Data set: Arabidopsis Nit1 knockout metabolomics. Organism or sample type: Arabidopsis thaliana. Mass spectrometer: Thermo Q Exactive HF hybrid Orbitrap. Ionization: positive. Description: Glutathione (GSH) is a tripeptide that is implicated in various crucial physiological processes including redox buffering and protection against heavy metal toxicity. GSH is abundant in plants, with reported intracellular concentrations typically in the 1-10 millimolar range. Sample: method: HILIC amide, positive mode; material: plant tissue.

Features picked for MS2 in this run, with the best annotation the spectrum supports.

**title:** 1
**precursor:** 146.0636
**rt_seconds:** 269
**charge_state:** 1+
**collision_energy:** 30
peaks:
55.0546  0.62 = C4H7+ (loss of C2H5NOS)
61.0109  0.53 = C2H5S+ (loss of C4H7NO)
65.0060  0.15 = CH5OS+ (loss of C5H7N)
68.9253  0.07
70.0653  0.05 = C4H8N+ (loss of C2H4OS)
81.0340  0.09 = C5H5O+ (loss of CH7NS)
82.0652  0.58 = C5H8N+ (loss of CH4OS)
87.0264  0.63 = C4H7S+ (loss of C2H5NO)
98.0604  0.38 = C5H8NO+ (loss of CH4S)
101.0420  0.54 = C5H9S+ (loss of CH3NO)
118.0660  0.07
122.8782  0.06
122.9705  0.10
129.0369  0.11 = C6H9OS+ (loss of NH3)
146.0631  1.00 = precursor
Assignment: The ion is C6H12NOS+. Likely class: Sulfoxides.

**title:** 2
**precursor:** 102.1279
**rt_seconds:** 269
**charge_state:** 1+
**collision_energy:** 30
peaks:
56.0498  0.01
58.0655  0.07 = C3H8N+ (loss of C3H8)
60.0559  0.01
72.0810  0.03 = C4H10N+ (loss of C2H6)
74.0965  0.18 = C4H12N+ (loss of C2H4)
102.1279  1.00 = precursor
Assignment: Likely formula C6H15N ([M+H]+, ion C6H16N+). Likely class: Organonitrogen compounds.
Chance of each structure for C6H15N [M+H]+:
- Triethylamine, CCN(CC)CC: 45%
- other: 55%

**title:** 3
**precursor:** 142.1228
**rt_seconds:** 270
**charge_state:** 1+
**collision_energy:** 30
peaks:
55.0546  0.36 = C4H7+ (loss of C4H9NO)
70.0655  1.00 = C4H8N+ (loss of C4H8O)
83.0855  0.45 = C6H11+ (loss of C2H5NO)
96.0811  0.99 = C6H10N+ (loss of C2H6O)
142.1229  0.47 = precursor
Assignment: The ion is C8H16NO+.

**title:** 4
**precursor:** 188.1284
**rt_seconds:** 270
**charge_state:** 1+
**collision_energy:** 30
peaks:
55.0546  0.03 = C4H7+ (loss of C5H11NO3)
67.0545  0.04 = C5H7+ (loss of C4H11NO3)
79.0544  0.04 = C6H7+ (loss of C3H11NO3)
83.0856  0.09 = C6H11+ (loss of C3H7NO3)
93.0700  0.02 = C7H9+ (loss of C2H9NO3)
97.1014  0.18 = C7H13+ (loss of C2H5NO3)
107.0856  0.21 = C8H11+ (loss of CH7NO3)
109.1012  0.03 = C8H13+ (loss of CH5NO3)
124.1125  0.13 = C8H14N+ (loss of CH2O2 + H2O)
125.0963  0.28 = C8H13O+ (loss of CH5NO2)
135.0806  0.18 = C9H11O+ (loss of 2 H2O + NH3)
142.1229  0.30 = C8H16NO+ (loss of CH2O2)
152.1067  0.06 = C9H14NO+ (loss of 2 H2O)
153.0910  0.16 = C9H13O2+ (loss of H2O + NH3)
170.0624  0.04
170.1178  1.00 = C9H16NO2+ (loss of H2O)
171.1019  0.03 = C9H15O3+ (loss of NH3)
188.1288  0.03 = precursor
Assignment: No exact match. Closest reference: Azelaic acid, O=C(O)CCCCCCCC(=O)O ([M+H]+ 189.1121), shifted by -0.9840 (+HN -O). Formula C9H17NO3, [M+H]+. The scaffold is a hypothesis.

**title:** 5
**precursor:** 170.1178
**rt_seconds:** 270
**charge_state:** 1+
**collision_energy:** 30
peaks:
55.0183  0.05 = C3H3O+ (loss of C6H13NO)
55.0546  0.33 = C4H7+ (loss of C5H9NO2)
57.0703  0.12 = C4H9+ (loss of C5H7NO2)
58.0654  0.04
67.0544  0.21 = C5H7+ (loss of C4H9NO2)
69.0337  0.09 = C4H5O+ (loss of C5H11NO)
69.0700  0.05 = C5H9+ (loss of C4H7NO2)
72.0445  0.03
79.0544  0.29 = C6H7+ (loss of C3H9NO2)
81.0700  0.12 = C6H9+ (loss of C3H7NO2)
83.0856  0.65 = C6H11+ (loss of C3H5NO2)
86.0602  0.14 = C4H8NO+ (loss of C5H8O)
93.0700  0.19 = C7H9+ (loss of C2H7NO2)
97.1013  0.99 = C7H13+ (loss of C2H3NO2)
100.0758  0.08 = C5H10NO+ (loss of C4H6O)
100.1122  0.11 = C6H14N+ (loss of C3H2O2)
107.0856  0.87 = C8H11+ (loss of CH5NO2)
109.1014  0.11 = C8H13+ (loss of CH3NO2)
111.0807  0.05 = C7H11O+ (loss of C2H5NO)
117.0698  0.04
124.1123  0.45 = C8H14N+ (loss of CH2O2)
125.0963  1.00 = C8H13O+ (loss of CH3NO)
135.0806  0.44 = C9H11O+ (loss of H2O + NH3)
142.1229  0.47 = C8H16NO+ (loss of CO)
152.0707  0.04
152.1071  0.08 = C9H14NO+ (loss of H2O)
153.0910  0.25 = C9H13O2+ (loss of NH3)
170.1176  0.88 = precursor
Assignment: The ion is C9H16NO2+.

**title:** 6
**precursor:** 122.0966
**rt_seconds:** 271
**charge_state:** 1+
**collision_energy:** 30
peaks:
60.0494  0.01
79.0545  0.02 = C6H7+ (loss of C2H5N)
94.0653  0.01 = C6H8N+ (loss of C2H4)
122.0966  1.00 = precursor
Assignment: The ion is C8H12N+.

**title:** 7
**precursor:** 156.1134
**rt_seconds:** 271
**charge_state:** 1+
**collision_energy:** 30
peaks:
69.0701  0.03
83.0856  0.08 = C6H11+ (loss of CH3N3O)
84.0809  0.14 = C5H10N+ (loss of C2H4N2O)
110.0967  0.02
111.0918  1.00 = C6H11N2+ (loss of CH3NO)
112.0759  0.05 = C6H10NO+ (loss of CH4N2)
128.1073  0.04
139.0757  0.05
156.1137  0.18 = precursor
Assignment: Likely formula C7H13N3O ([M+H]+, ion C7H14N3O+). Likely class: Carboxylic acids and derivatives.

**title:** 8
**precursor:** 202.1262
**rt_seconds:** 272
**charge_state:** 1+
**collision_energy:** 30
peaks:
58.0653  0.01
62.0826  0.01
65.0060  0.09 = CH5OS+ (loss of C9H15N)
79.0542  0.02 = C6H7+ (loss of C4H13NOS)
81.0701  0.04 = C6H9+ (loss of C4H11NOS)
82.0652  0.05 = C5H8N+ (loss of C5H12OS)
93.0700  0.16 = C7H9+ (loss of C3H11NOS)
95.0857  0.02 = C7H11+ (loss of C3H9NOS)
96.0809  0.05 = C6H10N+ (loss of C4H10OS)
97.1013  0.01
114.8873  0.01
114.9565  0.06
121.1011  0.07 = C9H13+ (loss of CH7NOS)
132.9674  0.04
138.1281  0.37 = C9H16N+ (loss of CH4OS)
139.0753  0.02
156.1386  0.01
167.0699  0.02
178.9599  0.05
184.0974  0.02
184.1334  0.02
190.8739  0.01
202.1264  1.00 = precursor
Assignment: [M+H]+ of C10H19NOS: 9-methanesulfinylnonanenitrile, C[S+]([O-])CCCCCCCCC#N, or an isomer much like it. Likely class: Sulfoxides.
Chance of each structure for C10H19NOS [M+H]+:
- 9-methanesulfinylnonanenitrile, C[S+]([O-])CCCCCCCCC#N: 47%
- other: 53%

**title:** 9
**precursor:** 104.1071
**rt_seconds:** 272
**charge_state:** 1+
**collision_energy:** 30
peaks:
58.0654  0.03 = C3H8N+ dimethyliminium
60.0811  0.27 = C3H10N+ protonated trimethylamine
62.9293  0.11
104.1072  1.00 = precursor
Assignment: C5H14NO, seen as [M]+; assigned to Choline, C[N+](C)(C)CCO. Likely class: Organonitrogen compounds.
Chance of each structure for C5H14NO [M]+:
- Choline, C[N+](C)(C)CCO: 90%
- other: 10%

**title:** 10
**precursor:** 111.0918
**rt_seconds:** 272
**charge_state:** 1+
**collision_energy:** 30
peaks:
55.0545  0.01 = C4H7+ (loss of C2H4N2)
68.0496  0.02 = C4H6N+ (loss of C2H5N)
69.0448  0.01 = C3H5N2+ (loss of C3H6)
70.0653  0.09 = C4H8N+ (loss of C2H3N)
82.0528  0.08
83.0604  0.13 = C4H7N2+ (loss of C2H4)
84.0805  0.01 = C5H10N+ (loss of HCN)
94.0287  0.01
96.0683  0.04
111.0919  1.00 = precursor
Assignment: The ion is C6H11N2+.

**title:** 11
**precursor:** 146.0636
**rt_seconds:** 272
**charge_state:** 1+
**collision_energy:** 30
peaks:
55.0546  0.88 = C4H7+ (loss of C2H5NOS)
61.0110  0.67 = C2H5S+ (loss of C4H7NO)
65.0058  0.13 = CH5OS+ (loss of C5H7N)
79.9441  0.08
81.0340  0.10 = C5H5O+ (loss of CH7NS)
82.0652  0.56 = C5H8N+ (loss of CH4OS)
87.0263  0.51 = C4H7S+ (loss of C2H5NO)
94.9018  0.09
98.0600  0.38 = C5H8NO+ (loss of CH4S)
101.0424  0.57 = C5H9S+ (loss of CH3NO)
121.9664  0.13
122.9698  0.11
146.0629  1.00 = precursor
Assignment: The ion is C6H12NOS+.

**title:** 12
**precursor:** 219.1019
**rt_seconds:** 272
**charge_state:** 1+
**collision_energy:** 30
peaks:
53.0389  0.07 = C4H5+ (loss of C9H10O3)
77.0389  0.02
85.0285  0.05 = C4H5O2+ (loss of C9H10O)
95.0493  0.20 = C6H7O+ (loss of C7H8O2)
105.0446  0.10
117.0546  0.02
127.0869  0.01
129.0699  0.06 = C10H9+ (loss of C3H6O3)
131.0859  0.10 = C10H11+ (loss of C3H4O3)
141.0007  0.32
141.0700  0.06 = C11H9+ (loss of C2H6O3)
143.0723  0.01
155.0817  0.17
157.0652  0.09 = C11H9O+ (loss of C2H6O2)
158.0723  0.01
159.0807  0.15 = C11H11O+ (loss of C2H4O2)
169.0647  0.06 = C12H9O+ (loss of CH6O2)
174.0678  0.18 = C11H10O2+•
175.0756  0.06 = C11H11O2+ (loss of C2H4O)
186.0680  0.05
189.0912  0.65 = C12H13O2+ (loss of CH2O)
191.1067  0.07 = C12H15O2+ (loss of CO)
201.0911  0.23 = C13H13O2+ (loss of H2O)
215.2608  0.05
219.1018  1.00 = precursor
Assignment: The ion is C13H15O3+.
Chance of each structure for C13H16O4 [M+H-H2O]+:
- COc1cc(C2OCC3COCC32)ccc1O: 19%
- COc1cc(C23COCC2COC3)ccc1O: 6%
- other: 75%

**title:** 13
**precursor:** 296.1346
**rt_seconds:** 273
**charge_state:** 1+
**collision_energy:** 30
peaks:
71.0493  0.18 = C4H7O+
99.0442  0.46 = C5H7O2+ (loss of C6H15NO6)
117.0548  1.00 = C5H9O3+ (loss of C6H13NO5)
243.0508  0.05
261.0597  0.05
Assignment: Likely formula C11H18O8 ([M+NH4]+, ion C11H22NO8+).
Chance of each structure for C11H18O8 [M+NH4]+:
- Tuliposide A, C=C(CCO)C(=O)OC1OC(CO)C(O)C(O)C1O: 10%
- CC(=O)CCC(=O)OC1OC(CO)C(O)C(O)C1O (in silico): 6%
- other: 84%

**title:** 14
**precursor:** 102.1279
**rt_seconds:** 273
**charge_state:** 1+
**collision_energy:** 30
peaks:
56.0499  0.01
58.0655  0.07 = C3H8N+ (loss of C3H8)
72.0809  0.03 = C4H10N+ (loss of C2H6)
74.0965  0.17 = C4H12N+ (loss of C2H4)
102.1279  1.00 = precursor
Assignment: Likely formula C6H15N ([M+H]+, ion C6H16N+). Likely class: Organonitrogen compounds.
Chance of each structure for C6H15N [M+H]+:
- Triethylamine, CCN(CC)CC: 45%
- other: 55%

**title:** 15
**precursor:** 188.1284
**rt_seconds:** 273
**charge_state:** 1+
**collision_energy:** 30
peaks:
55.0546  0.03 = C4H7+ (loss of C5H11NO3)
67.0542  0.04 = C5H7+ (loss of C4H11NO3)
79.0542  0.04 = C6H7+ (loss of C3H11NO3)
83.0857  0.08 = C6H11+ (loss of C3H7NO3)
93.0699  0.03 = C7H9+ (loss of C2H9NO3)
97.1013  0.18 = C7H13+ (loss of C2H5NO3)
107.0856  0.20 = C8H11+ (loss of CH7NO3)
124.1122  0.12 = C8H14N+ (loss of CH2O2 + H2O)
125.0962  0.28 = C8H13O+ (loss of CH5NO2)
135.0805  0.21 = C9H11O+ (loss of 2 H2O + NH3)
142.1228  0.24 = C8H16NO+ (loss of CH2O2)
152.1074  0.07 = C9H14NO+ (loss of 2 H2O)
153.0910  0.15 = C9H13O2+ (loss of H2O + NH3)
170.1177  1.00 = C9H16NO2+ (loss of H2O)
171.1015  0.03 = C9H15O3+ (loss of NH3)
Assignment: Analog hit: Azelaic acid | O=C(O)CCCCCCCC(=O)O | [M+H]+ | delta -0.9840 | +HN -O. Ion C9H18NO3+, neutral C9H17NO3. The formula is firmer than the structure.

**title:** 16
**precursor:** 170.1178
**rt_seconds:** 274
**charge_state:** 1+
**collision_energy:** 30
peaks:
55.0181  0.05 = C3H3O+ (loss of C6H13NO)
55.0546  0.31 = C4H7+ (loss of C5H9NO2)
57.0702  0.09 = C4H9+ (loss of C5H7NO2)
67.0544  0.21 = C5H7+ (loss of C4H9NO2)
69.0337  0.08 = C4H5O+ (loss of C5H11NO)
69.0701  0.05 = C5H9+ (loss of C4H7NO2)
79.0544  0.25 = C6H7+ (loss of C3H9NO2)
81.0701  0.11 = C6H9+ (loss of C3H7NO2)
83.0490  0.03
83.0856  0.62 = C6H11+ (loss of C3H5NO2)
86.0602  0.12 = C4H8NO+ (loss of C5H8O)
91.0543  0.03
93.0700  0.18 = C7H9+ (loss of C2H7NO2)
97.1013  1.00 = C7H13+ (loss of C2H3NO2)
100.0761  0.07 = C5H10NO+ (loss of C4H6O)
100.1122  0.10 = C6H14N+ (loss of C3H2O2)
107.0856  0.83 = C8H11+ (loss of CH5NO2)
109.1012  0.10 = C8H13+ (loss of CH3NO2)
111.0805  0.04 = C7H11O+ (loss of C2H5NO)
117.0699  0.04
124.1122  0.42 = C8H14N+ (loss of CH2O2)
125.0962  0.95 = C8H13O+ (loss of CH3NO)
135.0805  0.43 = C9H11O+ (loss of H2O + NH3)
142.1229  0.43 = C8H16NO+ (loss of CO)
152.0708  0.04
152.1070  0.09 = C9H14NO+ (loss of H2O)
153.0913  0.23 = C9H13O2+ (loss of NH3)
170.1176  0.79 = precursor
Assignment: The ion is C9H16NO2+.

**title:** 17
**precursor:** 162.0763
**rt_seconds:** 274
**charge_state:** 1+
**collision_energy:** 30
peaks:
55.0548  0.03
62.0603  0.11 = C2H8NO+ (loss of C4H4O3)
98.0602  0.18 = C5H8NO+ (loss of CH2O2 + H2O)
101.0235  0.09 = C4H5O3+ (loss of C2H7NO)
106.0651  0.04
126.0551  1.00 = C6H8NO2+ (loss of 2 H2O)
134.0601  0.36
144.0657  0.58 = C6H10NO3+ (loss of H2O)
162.0771  0.04 = precursor
Assignment: Likely formula C6H11NO4 ([M+H]+, ion C6H12NO4+).
Chance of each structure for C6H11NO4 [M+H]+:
- 4-(2-aminoethoxy)-4-oxobutanoic acid, NCCOC(=O)CCC(=O)O: 10%
- 4-(2-hydroxyethylamino)-4-oxobutanoic acid, O=C(O)CCC(=O)NCCO: 7%
- other: 83%

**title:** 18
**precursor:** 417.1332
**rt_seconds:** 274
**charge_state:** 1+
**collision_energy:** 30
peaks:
162.0553  0.04
176.0708  1.00 = C10H10NO2+
204.0658  0.45 = C11H10NO3+
214.1542  0.06
238.0536  0.30 = C11H12NO3S+ (loss of C6H13NO5)
Assignment: Likely formula C17H21NO8S ([M+NH4]+, ion C17H25N2O8S+).

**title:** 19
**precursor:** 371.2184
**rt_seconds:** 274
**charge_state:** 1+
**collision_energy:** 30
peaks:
71.0855  0.06 = C5H11+
83.0602  0.02
84.0445  0.19 = C4H6NO+
99.0809  0.07 = C6H11O+
100.0392  0.05 = C4H6NO2+
101.0709  0.05 = C4H9N2O+
102.0549  0.06 = C4H8NO2+
107.0853  0.02
118.0501  0.20 = C4H8NO3+
121.1007  0.05 = C9H13+
123.1169  0.16 = C9H15+
127.0758  0.09 = C7H11O2+
129.0658  0.21 = C5H9N2O2+
130.0500  0.25 = C5H8NO3+
138.0551  0.09 = C7H8NO2+
147.0765  0.33 = C5H11N2O3+
147.1169  0.14 = C11H15+
165.1273  0.11 = C11H17O+
166.0499  0.06 = C8H8NO3+
183.1383  1.00 = C11H19O2+ (loss of C7H12N2O4)
184.0605  0.04
211.0708  0.04
212.0550  0.05 = C9H10NO5+ (loss of C9H21NO)
229.0824  0.09 = C9H13N2O5+ (loss of C9H18O)
268.2641  0.12
353.1037  0.02
354.1928  0.02
371.2213  0.08 = precursor
Assignment: Likely formula C18H30N2O6 ([M+H]+, ion C18H31N2O6+). Likely class: Carboxylic acids and derivatives.

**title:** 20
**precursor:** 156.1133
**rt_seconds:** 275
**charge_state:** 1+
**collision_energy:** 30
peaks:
69.0701  0.03
83.0857  0.07 = C6H11+ (loss of CH3N3O)
84.0809  0.13 = C5H10N+ (loss of C2H4N2O)
111.0918  1.00 = C6H11N2+ (loss of CH3NO)
112.0759  0.06 = C6H10NO+ (loss of CH4N2)
128.1072  0.03
139.0756  0.04
156.1136  0.18 = precursor
Assignment: Likely formula C7H13N3O ([M+H]+, ion C7H14N3O+).

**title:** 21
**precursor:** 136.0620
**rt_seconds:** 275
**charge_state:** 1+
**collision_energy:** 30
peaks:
94.0403  0.01 = C4H4N3+ (loss of CH2N2)
119.0356  0.01 = C5H3N4+ (loss of NH3)
136.0620  1.00 = precursor
Assignment: The ion is C5H6N5+.

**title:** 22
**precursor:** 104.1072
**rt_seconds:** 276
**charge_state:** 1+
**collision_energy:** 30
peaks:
58.0655  0.03 = C3H8N+ dimethyliminium
59.0732  0.01
60.0811  0.26 = C3H10N+ protonated trimethylamine
62.9293  0.08
104.1071  1.00 = precursor
Assignment: C5H14NO, seen as [M]+; assigned to Choline, C[N+](C)(C)CCO. Likely class: Organonitrogen compounds.
Chance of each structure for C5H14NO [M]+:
- Choline, C[N+](C)(C)CCO: 91%
- other: 9%
